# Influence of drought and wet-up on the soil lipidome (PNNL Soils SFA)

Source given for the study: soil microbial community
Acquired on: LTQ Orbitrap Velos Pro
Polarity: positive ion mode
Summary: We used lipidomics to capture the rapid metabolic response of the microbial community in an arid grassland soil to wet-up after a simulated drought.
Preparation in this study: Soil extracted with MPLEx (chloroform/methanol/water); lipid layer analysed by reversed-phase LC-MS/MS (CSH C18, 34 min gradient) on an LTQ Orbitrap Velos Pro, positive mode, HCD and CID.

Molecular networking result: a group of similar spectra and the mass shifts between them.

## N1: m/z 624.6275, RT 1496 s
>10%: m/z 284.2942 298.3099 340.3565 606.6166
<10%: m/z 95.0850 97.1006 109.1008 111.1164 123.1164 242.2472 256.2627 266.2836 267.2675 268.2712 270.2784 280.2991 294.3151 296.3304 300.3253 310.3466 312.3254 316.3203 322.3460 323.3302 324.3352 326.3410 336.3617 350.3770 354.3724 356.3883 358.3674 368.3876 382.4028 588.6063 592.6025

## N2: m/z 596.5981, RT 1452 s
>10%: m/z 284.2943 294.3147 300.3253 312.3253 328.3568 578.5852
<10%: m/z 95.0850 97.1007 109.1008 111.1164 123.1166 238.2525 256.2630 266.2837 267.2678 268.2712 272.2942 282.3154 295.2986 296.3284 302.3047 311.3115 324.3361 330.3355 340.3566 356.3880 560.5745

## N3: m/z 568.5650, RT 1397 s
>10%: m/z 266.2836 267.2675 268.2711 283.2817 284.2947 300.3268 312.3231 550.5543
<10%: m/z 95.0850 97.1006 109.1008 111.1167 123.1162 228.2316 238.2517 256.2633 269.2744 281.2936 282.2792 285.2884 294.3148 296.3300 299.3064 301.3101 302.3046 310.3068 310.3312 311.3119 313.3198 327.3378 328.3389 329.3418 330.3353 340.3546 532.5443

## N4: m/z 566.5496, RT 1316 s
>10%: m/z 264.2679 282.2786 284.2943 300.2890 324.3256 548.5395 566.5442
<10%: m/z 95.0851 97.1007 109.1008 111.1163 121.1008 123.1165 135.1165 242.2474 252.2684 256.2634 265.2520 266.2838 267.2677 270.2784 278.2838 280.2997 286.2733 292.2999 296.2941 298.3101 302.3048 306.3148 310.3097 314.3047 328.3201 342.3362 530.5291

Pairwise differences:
N4 to N2: +30.0485, +C2H6
N3 to N2: +28.0331, +C2H4
N4 to N1: +58.0779, +C4H10

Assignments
N2: Cer 38:0;O2, C38H77NO3, [M+H]+ (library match). Only the total of carbons and double bonds is known. Belongs to ceramide.
N4: Fragments: 548.5395 C36H70NO2+, 300.2890 C18H38NO2+, 284.2943 C18H38NO+, 282.2786 C18H36NO+. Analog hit: Cer 40:1;O2 | [M+H]+ | delta -56.0626 | -C4H8. (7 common, 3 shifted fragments) Likely C36H71NO3, observed as [M+H]+. The formula is firmer than the structure.
N3: Level 3: C36H73NO3 | [M+H]+ | Cer 36:0;O2 or isomer. Sum composition; the individual chains are not resolved. Class: ceramide.
N1: Ion C40H82NO3+, likely [M+H]+ of C40H81NO3; structure open. Class: Sphingolipids.
